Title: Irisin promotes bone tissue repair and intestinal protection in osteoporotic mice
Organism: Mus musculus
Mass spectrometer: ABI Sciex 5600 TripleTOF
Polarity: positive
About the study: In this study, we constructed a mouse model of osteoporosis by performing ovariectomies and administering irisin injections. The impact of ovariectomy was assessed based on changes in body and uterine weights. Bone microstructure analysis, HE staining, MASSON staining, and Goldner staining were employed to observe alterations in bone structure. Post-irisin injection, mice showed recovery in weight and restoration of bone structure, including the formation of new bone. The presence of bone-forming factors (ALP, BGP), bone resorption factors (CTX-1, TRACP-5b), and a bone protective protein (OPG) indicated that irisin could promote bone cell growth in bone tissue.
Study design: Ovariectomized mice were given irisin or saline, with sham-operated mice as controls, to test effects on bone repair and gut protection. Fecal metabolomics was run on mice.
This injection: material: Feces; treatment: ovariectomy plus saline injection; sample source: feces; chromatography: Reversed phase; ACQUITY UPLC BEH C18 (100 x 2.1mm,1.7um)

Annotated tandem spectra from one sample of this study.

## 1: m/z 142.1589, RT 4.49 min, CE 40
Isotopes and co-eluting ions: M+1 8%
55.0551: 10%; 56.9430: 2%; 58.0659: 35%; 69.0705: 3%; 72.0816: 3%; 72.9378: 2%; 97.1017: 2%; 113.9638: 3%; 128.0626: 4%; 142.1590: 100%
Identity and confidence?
Composition C9H20N+; not identified further. Confidence 0.99.
Peak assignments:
- 142.1590 precursor
- 97.1017 C7H13+
- 72.0816 C4H10N+
- 69.0705 C5H9+
- 58.0659 C3H8N+
- 55.0551 C4H7+

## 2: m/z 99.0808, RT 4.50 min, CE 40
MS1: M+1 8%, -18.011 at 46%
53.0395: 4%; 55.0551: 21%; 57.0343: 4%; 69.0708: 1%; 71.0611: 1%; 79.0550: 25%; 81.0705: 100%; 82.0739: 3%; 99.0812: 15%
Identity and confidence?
Composition C6H11O+; not identified further. Confidence 1.00.
Peak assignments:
- 99.0812 precursor
- 81.0705 C6H9+
- 57.0343 C3H5O+
- 55.0551 C4H7+
- 53.0395 C4H5+

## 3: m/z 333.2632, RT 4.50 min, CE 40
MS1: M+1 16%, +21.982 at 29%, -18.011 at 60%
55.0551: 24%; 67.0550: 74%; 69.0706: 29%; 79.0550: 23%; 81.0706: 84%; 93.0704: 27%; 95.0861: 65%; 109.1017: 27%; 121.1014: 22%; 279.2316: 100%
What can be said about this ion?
Ion C18H37O5+, likely [M+H]+ of C18H36O5; structure open. Class: Fatty Acyls. Confidence 0.97.
Peak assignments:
- 279.2316 C18H31O2+
- 121.1014 C9H13+
- 109.1017 C8H13+
- 95.0861 C7H11+
- 93.0704 C7H9+
- 81.0706 C6H9+
- 79.0550 C6H7+
- 69.0706 C5H9+
- 67.0550 C5H7+
- 55.0551 C4H7+
Structure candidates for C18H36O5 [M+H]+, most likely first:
- CCCCCC(O)C(O)CC(O)CCCCCCCCC(=O)O (in silico), p=5%
- 9,10,13-trihydroxystearic acid, CCCCCC(O)CCC(O)C(O)CCCCCCCC(=O)O, p=4%
- 9,12,13-trihydroxyoctadecanoic acid, CCCCCC(O)C(O)CCC(O)CCCCCCCC(=O)O (in silico), p=3%
- none of these, p=88%

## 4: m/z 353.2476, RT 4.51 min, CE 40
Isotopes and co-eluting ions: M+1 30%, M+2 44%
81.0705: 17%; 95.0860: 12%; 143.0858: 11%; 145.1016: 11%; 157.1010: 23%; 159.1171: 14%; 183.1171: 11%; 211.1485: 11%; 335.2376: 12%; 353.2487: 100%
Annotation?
Ion formula probably C24H33O2+. Class: Steroids and steroid derivatives. Confidence 0.81.
Peak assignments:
- 353.2487 precursor
- 335.2376 C24H31O+
- 211.1485 C16H19+
- 183.1171 C14H15+
- 159.1171 C12H15+
- 157.1010 C12H13+
- 145.1016 C11H13+
- 143.0858 C11H11+
- 95.0860 C7H11+
- 81.0705 C6H9+

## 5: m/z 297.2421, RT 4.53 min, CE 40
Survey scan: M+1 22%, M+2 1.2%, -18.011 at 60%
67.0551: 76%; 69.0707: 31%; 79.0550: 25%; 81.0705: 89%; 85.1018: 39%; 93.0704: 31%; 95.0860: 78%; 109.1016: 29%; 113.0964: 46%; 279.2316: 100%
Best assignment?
Composition C18H33O3+; not identified further. Confidence 1.00.
Peak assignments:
- 279.2316 C18H31O2+
- 113.0964 C7H13O+
- 109.1016 C8H13+
- 95.0860 C7H11+
- 93.0704 C7H9+
- 85.1018 C6H13+
- 81.0705 C6H9+
- 79.0550 C6H7+
- 69.0707 C5H9+
- 67.0551 C5H7+

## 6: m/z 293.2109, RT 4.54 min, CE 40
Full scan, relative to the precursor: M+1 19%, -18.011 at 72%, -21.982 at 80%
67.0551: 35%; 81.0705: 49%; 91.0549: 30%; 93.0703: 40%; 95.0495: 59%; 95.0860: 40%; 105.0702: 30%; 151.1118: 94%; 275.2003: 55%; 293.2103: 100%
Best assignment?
Unknown.

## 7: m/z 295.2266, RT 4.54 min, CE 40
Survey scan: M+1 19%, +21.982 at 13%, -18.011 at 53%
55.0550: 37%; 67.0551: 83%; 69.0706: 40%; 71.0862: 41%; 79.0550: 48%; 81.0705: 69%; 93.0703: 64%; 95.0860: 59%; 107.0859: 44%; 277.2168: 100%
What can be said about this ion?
Composition C18H31O3+; not identified further. Confidence 1.00.
Peak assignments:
- 277.2168 C18H29O2+
- 107.0859 C8H11+
- 95.0860 C7H11+
- 93.0703 C7H9+
- 81.0705 C6H9+
- 79.0550 C6H7+
- 71.0862 C5H11+
- 69.0706 C5H9+
- 67.0551 C5H7+
- 55.0550 C4H7+

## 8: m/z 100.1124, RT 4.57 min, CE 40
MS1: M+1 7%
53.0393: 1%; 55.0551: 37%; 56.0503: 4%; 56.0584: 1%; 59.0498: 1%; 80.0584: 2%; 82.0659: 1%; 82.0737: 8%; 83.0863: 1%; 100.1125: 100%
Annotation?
Ion C6H14N+, likely [M+H]+ of C6H13N; structure open. Confidence 0.99.
Peak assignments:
- 100.1125 precursor
- 56.0503 C3H6N+
- 55.0551 C4H7+
Structure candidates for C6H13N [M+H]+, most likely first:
- Hexamethyleneimine, C1CCCNCC1, p=7%
- Cyclohexylamine, NC1CCCCC1, p=5%
- CC1CCCCN1, p=5%
- none of these, p=83%

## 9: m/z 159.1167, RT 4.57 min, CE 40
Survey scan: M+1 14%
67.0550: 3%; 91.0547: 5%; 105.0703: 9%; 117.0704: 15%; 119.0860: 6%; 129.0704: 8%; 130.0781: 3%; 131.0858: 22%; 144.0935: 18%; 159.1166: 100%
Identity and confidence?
Composition C12H15+; not identified further. Possibly formed in the source. Confidence 1.00.
Peak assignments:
- 159.1166 precursor
- 144.0935 C11H12+•
- 131.0858 C10H11+
- 130.0781 C10H10+•
- 129.0704 C10H9+
- 119.0860 C9H11+
- 117.0704 C9H9+
- 105.0703 C8H9+
- 91.0547 C7H7+
- 67.0550 C5H7+

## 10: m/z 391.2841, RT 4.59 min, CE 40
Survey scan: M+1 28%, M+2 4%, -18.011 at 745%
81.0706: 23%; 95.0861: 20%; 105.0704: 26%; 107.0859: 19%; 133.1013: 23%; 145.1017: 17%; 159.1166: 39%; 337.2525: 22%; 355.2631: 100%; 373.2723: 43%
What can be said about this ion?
Ion C24H39O4+, likely [M+H]+ of C24H38O4; structure open. Class: Steroids and steroid derivatives. Confidence 0.80.
Peak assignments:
- 355.2631 C24H35O2+
- 337.2525 C24H33O+
- 159.1166 C12H15+
- 145.1017 C11H13+
- 133.1013 C10H13+
- 107.0859 C8H11+
- 105.0704 C8H9+
- 95.0861 C7H11+
- 81.0706 C6H9+
Structure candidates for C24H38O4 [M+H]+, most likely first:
- CC(CCC(=O)O)C1CCC2C3CC(=O)C4CC(O)CCC4(C)C3CCC12C, p=9%
- 3beta,7beta-Dihydroxychol-5-en-24-oic Acid, CC(CCC(=O)O)C1CCC2C3C(O)C=C4CC(O)CCC4(C)C3CCC12C, p=5%
- none of these, p=86%

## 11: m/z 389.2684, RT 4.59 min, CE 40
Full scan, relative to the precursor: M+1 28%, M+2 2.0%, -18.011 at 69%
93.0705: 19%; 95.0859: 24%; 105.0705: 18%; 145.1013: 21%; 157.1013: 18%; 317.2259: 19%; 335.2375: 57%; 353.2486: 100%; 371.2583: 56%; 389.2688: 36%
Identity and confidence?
Composition C24H37O4+; not identified further. Class: Steroids and steroid derivatives. Confidence 1.00.
Peak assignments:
- 389.2688 precursor
- 371.2583 C24H35O3+
- 353.2486 C24H33O2+
- 335.2375 C24H31O+
- 157.1013 C12H13+
- 145.1013 C11H13+
- 105.0705 C8H9+
- 95.0859 C7H11+
- 93.0705 C7H9+

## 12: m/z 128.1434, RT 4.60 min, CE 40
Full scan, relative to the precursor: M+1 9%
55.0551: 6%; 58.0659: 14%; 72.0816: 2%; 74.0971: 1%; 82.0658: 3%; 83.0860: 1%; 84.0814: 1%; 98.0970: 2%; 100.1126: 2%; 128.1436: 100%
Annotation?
Composition C8H18N+; not identified further. Confidence 1.00.
Peak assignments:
- 128.1436 precursor
- 100.1126 C6H14N+
- 98.0970 C6H12N+
- 84.0814 C5H10N+
- 83.0860 C6H11+
- 74.0971 C4H12N+
- 72.0816 C4H10N+
- 58.0659 C3H8N+
- 55.0551 C4H7+

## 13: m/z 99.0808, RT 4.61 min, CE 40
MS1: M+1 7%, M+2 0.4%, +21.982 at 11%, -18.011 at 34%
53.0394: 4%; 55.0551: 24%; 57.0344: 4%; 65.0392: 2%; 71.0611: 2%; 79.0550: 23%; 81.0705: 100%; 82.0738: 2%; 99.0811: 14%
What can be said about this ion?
Composition C6H11O+; not identified further. Confidence 1.00.
Peak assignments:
- 99.0811 precursor
- 81.0705 C6H9+
- 55.0551 C4H7+

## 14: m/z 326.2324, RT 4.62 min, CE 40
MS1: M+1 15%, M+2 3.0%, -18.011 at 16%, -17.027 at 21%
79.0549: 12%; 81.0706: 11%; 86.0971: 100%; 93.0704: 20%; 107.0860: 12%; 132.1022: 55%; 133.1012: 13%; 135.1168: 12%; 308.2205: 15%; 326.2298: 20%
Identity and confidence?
Level 3: related to the [M+H]+ ion of JA-L-Ile, CCC=CCC1C(=O)CCC1CC(=O)NC(C(=O)O)C(C)CC, with +H2 (+2.0157 Da). That gives C18H31NO4 ([M+H]+). The link is tentative.
Peak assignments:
- 135.1168 C10H15+
- 133.1012 C10H13+
- 132.1022 C6H14NO2+
- 107.0860 C8H11+
- 93.0704 C7H9+
- 86.0971 C5H12N+
- 81.0706 C6H9+
- 79.0549 C6H7+

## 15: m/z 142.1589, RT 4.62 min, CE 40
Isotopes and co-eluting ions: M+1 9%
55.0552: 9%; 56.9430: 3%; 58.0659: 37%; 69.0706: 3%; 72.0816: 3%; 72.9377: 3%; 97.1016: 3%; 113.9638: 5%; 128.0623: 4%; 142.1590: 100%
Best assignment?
Composition C9H20N+; not identified further. Confidence 0.99.
Peak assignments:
- 142.1590 precursor
- 97.1016 C7H13+
- 72.0816 C4H10N+
- 69.0706 C5H9+
- 58.0659 C3H8N+
- 55.0552 C4H7+

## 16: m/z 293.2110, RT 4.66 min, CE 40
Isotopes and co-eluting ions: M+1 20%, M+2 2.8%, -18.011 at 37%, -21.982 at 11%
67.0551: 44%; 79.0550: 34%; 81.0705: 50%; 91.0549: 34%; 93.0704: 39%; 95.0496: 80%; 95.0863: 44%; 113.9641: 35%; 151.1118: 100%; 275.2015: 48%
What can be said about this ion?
No confident match or formula.

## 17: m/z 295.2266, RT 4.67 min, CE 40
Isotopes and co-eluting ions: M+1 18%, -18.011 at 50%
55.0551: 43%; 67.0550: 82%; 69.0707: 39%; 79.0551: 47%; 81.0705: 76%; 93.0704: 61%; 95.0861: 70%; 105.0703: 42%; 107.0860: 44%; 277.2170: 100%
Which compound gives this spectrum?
Composition C18H31O3+; not identified further. Confidence 1.00.
Peak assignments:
- 277.2170 C18H29O2+
- 107.0860 C8H11+
- 105.0703 C8H9+
- 95.0861 C7H11+
- 93.0704 C7H9+
- 81.0705 C6H9+
- 79.0551 C6H7+
- 69.0707 C5H9+
- 67.0550 C5H7+
- 55.0551 C4H7+

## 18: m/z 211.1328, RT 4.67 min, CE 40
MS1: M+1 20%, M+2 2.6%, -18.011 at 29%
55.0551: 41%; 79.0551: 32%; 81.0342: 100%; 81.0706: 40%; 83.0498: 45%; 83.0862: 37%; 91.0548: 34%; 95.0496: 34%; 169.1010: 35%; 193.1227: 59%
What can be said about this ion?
Composition C12H19O3+; not identified further. Confidence 1.00.
Peak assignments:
- 193.1227 C12H17O2+
- 95.0496 C6H7O+
- 91.0548 C7H7+
- 83.0862 C6H11+
- 83.0498 C5H7O+
- 81.0706 C6H9+
- 81.0342 C5H5O+
- 79.0551 C6H7+
- 55.0551 C4H7+

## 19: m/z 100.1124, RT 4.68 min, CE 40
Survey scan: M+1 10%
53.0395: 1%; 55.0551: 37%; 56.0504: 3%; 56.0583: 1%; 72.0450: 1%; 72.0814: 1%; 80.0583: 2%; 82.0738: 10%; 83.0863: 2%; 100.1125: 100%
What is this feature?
Composition C6H14N+; not identified further. Confidence 1.00.
Peak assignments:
- 100.1125 precursor
- 83.0863 C6H11+
- 56.0504 C3H6N+
- 55.0551 C4H7+

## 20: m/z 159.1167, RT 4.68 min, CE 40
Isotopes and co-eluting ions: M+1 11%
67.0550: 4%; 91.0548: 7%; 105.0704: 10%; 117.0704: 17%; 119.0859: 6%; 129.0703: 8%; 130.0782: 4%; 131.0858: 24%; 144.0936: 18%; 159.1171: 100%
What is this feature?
Composition C12H15+; not identified further. Possibly formed in the source. Confidence 1.00.
Peak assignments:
- 159.1171 precursor
- 144.0936 C11H12+•
- 131.0858 C10H11+
- 130.0782 C10H10+•
- 129.0703 C10H9+
- 119.0859 C9H11+
- 117.0704 C9H9+
- 105.0704 C8H9+
- 91.0548 C7H7+
- 67.0550 C5H7+

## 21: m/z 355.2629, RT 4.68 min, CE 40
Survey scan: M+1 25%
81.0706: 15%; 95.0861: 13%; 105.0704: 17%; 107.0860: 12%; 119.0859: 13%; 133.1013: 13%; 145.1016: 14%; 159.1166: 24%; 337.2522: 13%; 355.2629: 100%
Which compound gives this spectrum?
Composition C24H35O2+; not identified further. Class: Steroids and steroid derivatives. Possibly formed in the source. Confidence 1.00.
Peak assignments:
- 355.2629 precursor
- 337.2522 C24H33O+
- 159.1166 C12H15+
- 145.1016 C11H13+
- 133.1013 C10H13+
- 119.0859 C9H11+
- 107.0860 C8H11+
- 105.0704 C8H9+
- 95.0861 C7H11+
- 81.0706 C6H9+

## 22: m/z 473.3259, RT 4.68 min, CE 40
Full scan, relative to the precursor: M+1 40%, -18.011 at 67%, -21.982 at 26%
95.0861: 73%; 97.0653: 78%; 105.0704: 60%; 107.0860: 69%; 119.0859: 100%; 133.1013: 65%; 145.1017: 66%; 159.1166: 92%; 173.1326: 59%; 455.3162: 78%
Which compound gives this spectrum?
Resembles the [M+H-H2O]+ spectrum of Asiatic Acid (CC1CCC2(C(=O)O)CCC3(C)C(=CCC4C5(C)CC(O)C(O)C(C)(CO)C5CCC43C)C2C1C, m/z 471.3469); the precursor differs by +O -CH2. Ion formula C29H45O5+. The formula is firmer than the structure.
Peak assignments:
- 455.3162 C29H43O4+
- 173.1326 C13H17+
- 159.1166 C12H15+
- 145.1017 C11H13+
- 133.1013 C10H13+
- 119.0859 C9H11+
- 107.0860 C8H11+
- 105.0704 C8H9+
- 97.0653 C6H9O+
- 95.0861 C7H11+

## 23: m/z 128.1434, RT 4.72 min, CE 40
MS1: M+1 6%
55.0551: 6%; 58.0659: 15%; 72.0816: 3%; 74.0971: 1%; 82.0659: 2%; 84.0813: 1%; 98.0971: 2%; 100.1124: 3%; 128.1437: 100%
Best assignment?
Composition C8H18N+; not identified further. Confidence 1.00.
Peak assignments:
- 128.1437 precursor
- 100.1124 C6H14N+
- 98.0971 C6H12N+
- 84.0813 C5H10N+
- 74.0971 C4H12N+
- 72.0816 C4H10N+
- 58.0659 C3H8N+
- 55.0551 C4H7+

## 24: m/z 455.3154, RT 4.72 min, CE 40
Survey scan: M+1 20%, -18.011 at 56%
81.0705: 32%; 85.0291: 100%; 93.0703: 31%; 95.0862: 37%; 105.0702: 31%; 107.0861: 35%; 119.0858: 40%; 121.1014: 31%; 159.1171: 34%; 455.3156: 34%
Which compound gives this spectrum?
Composition C29H43O4+; not identified further. Confidence 0.96.
Peak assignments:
- 455.3156 precursor
- 159.1171 C12H15+
- 121.1014 C9H13+
- 119.0858 C9H11+
- 107.0861 C8H11+
- 105.0702 C8H9+
- 95.0862 C7H11+
- 93.0703 C7H9+
- 85.0291 C4H5O2+
- 81.0705 C6H9+

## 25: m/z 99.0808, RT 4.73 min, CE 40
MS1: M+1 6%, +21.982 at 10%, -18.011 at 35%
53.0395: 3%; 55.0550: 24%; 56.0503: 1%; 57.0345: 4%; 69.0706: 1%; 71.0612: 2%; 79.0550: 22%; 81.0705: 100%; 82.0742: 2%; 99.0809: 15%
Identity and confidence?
Composition C6H11O+; not identified further. Confidence 1.00.
Peak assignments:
- 99.0809 precursor
- 81.0705 C6H9+
- 57.0345 C3H5O+
- 55.0550 C4H7+

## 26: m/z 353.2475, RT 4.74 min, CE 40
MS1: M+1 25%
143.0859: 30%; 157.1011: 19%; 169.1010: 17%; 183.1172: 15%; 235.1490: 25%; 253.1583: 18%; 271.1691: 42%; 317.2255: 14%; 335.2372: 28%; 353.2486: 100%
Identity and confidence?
Composition C24H33O2+; not identified further. Class: Steroids and steroid derivatives. Possibly formed in the source. Confidence 0.99.
Peak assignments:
- 353.2486 precursor
- 335.2372 C24H31O+
- 271.1691 C18H23O2+
- 235.1490 C18H19+
- 183.1172 C14H15+
- 169.1010 C13H13+
- 157.1011 C12H13+
- 143.0859 C11H11+

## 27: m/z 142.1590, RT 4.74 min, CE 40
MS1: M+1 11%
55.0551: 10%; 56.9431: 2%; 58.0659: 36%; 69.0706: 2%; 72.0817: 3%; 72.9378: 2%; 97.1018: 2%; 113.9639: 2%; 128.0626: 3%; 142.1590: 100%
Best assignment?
Composition C9H20N+; not identified further. Confidence 0.99.
Peak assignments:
- 142.1590 precursor
- 97.1018 C7H13+
- 72.0817 C4H10N+
- 69.0706 C5H9+
- 58.0659 C3H8N+
- 55.0551 C4H7+

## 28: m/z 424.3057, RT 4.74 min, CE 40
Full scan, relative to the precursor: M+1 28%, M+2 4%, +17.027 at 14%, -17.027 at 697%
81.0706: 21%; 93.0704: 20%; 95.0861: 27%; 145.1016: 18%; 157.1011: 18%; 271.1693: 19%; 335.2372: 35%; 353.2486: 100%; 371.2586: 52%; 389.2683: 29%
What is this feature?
Composition C24H42NO5+; not identified further. Class: Steroids and steroid derivatives. Confidence 1.00.
Peak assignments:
- 389.2683 C24H37O4+
- 371.2586 C24H35O3+
- 353.2486 C24H33O2+
- 335.2372 C24H31O+
- 157.1011 C12H13+
- 145.1016 C11H13+
- 95.0861 C7H11+
- 93.0704 C7H9+
- 81.0706 C6H9+

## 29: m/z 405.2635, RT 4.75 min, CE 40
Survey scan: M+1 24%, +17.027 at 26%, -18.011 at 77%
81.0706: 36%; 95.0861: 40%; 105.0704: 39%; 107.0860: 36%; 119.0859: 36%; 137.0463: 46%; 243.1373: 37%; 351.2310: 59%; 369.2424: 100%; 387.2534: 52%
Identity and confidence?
Composition C24H37O5+; not identified further. Possibly formed in the source. Confidence 1.00.
Peak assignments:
- 387.2534 C24H35O4+
- 369.2424 C24H33O3+
- 119.0859 C9H11+
- 107.0860 C8H11+
- 105.0704 C8H9+
- 95.0861 C7H11+
- 81.0706 C6H9+

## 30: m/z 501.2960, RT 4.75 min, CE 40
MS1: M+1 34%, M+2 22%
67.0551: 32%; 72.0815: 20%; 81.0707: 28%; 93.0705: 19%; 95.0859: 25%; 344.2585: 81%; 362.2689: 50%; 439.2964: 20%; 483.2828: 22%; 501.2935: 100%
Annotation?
No confident match or formula.

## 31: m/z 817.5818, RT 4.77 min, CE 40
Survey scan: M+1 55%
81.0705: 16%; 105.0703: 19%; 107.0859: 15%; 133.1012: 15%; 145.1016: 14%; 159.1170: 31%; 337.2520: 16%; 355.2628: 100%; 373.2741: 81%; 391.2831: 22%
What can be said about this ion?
Composition C48H81O10+; not identified further. Class: Steroids and steroid derivatives. Confidence 1.00.
Peak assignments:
- 373.2741 C24H37O3+
- 355.2628 C24H35O2+
- 159.1170 C12H15+
- 145.1016 C11H13+
- 133.1012 C10H13+
- 107.0859 C8H11+
- 105.0703 C8H9+
- 81.0705 C6H9+
Structure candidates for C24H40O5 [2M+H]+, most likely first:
- Muricholic acid, CC(CCC(=O)O)C1CCC2C3C(O)C(O)C4CC(O)CCC4(C)C3CCC12C, p=30%
- none of these, p=70%

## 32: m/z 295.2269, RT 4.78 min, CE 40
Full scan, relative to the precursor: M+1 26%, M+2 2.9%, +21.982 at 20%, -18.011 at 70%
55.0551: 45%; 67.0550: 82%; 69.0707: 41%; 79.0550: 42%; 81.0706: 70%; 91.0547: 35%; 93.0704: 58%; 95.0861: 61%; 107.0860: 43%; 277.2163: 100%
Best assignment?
C18H30O3, seen as [M+H]+: FA 18:3;O. The places of the oxygens and of any double bond are not determined. Compound class: fatty acid.
Peak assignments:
- 277.2163 C18H29O2+
- 107.0860 C8H11+
- 95.0861 C7H11+
- 93.0704 C7H9+
- 91.0547 C7H7+
- 81.0706 C6H9+
- 79.0550 C6H7+
- 69.0707 C5H9+
- 67.0550 C5H7+
- 55.0551 C4H7+

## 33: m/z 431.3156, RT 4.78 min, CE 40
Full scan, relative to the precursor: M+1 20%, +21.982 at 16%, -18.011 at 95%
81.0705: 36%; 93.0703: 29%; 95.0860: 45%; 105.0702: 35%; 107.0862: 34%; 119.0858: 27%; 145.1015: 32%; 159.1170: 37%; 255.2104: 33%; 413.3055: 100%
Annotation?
Composition C27H43O4+; not identified further. Class: Steroids and steroid derivatives. Confidence 1.00.
Peak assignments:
- 413.3055 C27H41O3+
- 255.2104 C19H27+
- 159.1170 C12H15+
- 145.1015 C11H13+
- 119.0858 C9H11+
- 107.0862 C8H11+
- 105.0702 C8H9+
- 95.0860 C7H11+
- 93.0703 C7H9+
- 81.0705 C6H9+

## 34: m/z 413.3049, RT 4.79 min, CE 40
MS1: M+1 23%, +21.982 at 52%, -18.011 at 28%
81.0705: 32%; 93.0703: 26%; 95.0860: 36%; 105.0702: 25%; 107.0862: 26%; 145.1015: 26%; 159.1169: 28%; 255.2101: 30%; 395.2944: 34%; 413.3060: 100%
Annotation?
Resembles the [M+H]+ spectrum of Dehydroeburicoic acid (C=C(CCC(C(=O)O)C1CCC2(C)C3=CCC4C(C)(CCC(O)C4(C)C)C3=CCC12C)C(C)C, m/z 469.3676); the precursor differs by -C4H8. Formula C27H40O3, [M+H]+. Treat the relationship as a lead only. Co-elutes with 33, which gives this ion as a fragment: possibly formed in the source.
Peak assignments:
- 413.3060 precursor
- 159.1169 C12H15+
- 145.1015 C11H13+
- 107.0862 C8H11+
- 105.0702 C8H9+
- 95.0860 C7H11+
- 93.0703 C7H9+
- 81.0705 C6H9+

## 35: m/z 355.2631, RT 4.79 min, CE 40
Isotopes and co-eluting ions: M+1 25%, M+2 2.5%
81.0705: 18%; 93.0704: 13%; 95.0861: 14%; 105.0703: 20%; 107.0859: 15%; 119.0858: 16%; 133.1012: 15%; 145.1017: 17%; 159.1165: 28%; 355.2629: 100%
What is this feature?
Composition C24H35O2+; not identified further. Class: Steroids and steroid derivatives. Possibly formed in the source. Confidence 1.00.
Peak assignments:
- 355.2629 precursor
- 159.1165 C12H15+
- 145.1017 C11H13+
- 133.1012 C10H13+
- 119.0858 C9H11+
- 107.0859 C8H11+
- 105.0703 C8H9+
- 95.0861 C7H11+
- 93.0704 C7H9+
- 81.0705 C6H9+

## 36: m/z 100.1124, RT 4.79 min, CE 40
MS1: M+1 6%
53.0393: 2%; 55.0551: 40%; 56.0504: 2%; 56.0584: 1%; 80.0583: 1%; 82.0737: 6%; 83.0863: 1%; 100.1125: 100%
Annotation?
Composition C6H14N+; not identified further. Confidence 1.00.
Peak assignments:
- 100.1125 precursor
- 56.0504 C3H6N+
- 55.0551 C4H7+
- 53.0393 C4H5+

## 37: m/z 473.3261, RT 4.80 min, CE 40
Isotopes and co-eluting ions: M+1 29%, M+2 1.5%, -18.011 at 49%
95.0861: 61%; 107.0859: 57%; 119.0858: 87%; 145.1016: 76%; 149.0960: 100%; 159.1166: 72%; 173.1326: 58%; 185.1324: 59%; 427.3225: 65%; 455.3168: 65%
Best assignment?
Level 3: related to the [M+H-H2O]+ ion of Asiatic Acid, CC1CCC2(C(=O)O)CCC3(C)C(=CCC4C5(C)CC(O)C(O)C(C)(CO)C5CCC43C)C2C1C, with +O -CH2 (+1.9793 Da). That gives C29H45O5+. Treat the relationship as a lead only.
Peak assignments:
- 455.3168 C29H43O4+
- 427.3225 C28H43O3+
- 173.1326 C13H17+
- 159.1166 C12H15+
- 149.0960 C10H13O+
- 145.1016 C11H13+
- 119.0858 C9H11+
- 107.0859 C8H11+
- 95.0861 C7H11+

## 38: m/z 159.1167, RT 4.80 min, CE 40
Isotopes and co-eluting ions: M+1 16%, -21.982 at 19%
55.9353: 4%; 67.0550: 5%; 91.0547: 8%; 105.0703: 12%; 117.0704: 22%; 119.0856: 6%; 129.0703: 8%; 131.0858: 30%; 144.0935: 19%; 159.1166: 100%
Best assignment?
Composition C12H15+; not identified further. Confidence 1.00.
Peak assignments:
- 159.1166 precursor
- 144.0935 C11H12+•
- 131.0858 C10H11+
- 129.0703 C10H9+
- 119.0856 C9H11+
- 117.0704 C9H9+
- 105.0703 C8H9+
- 91.0547 C7H7+
- 67.0550 C5H7+
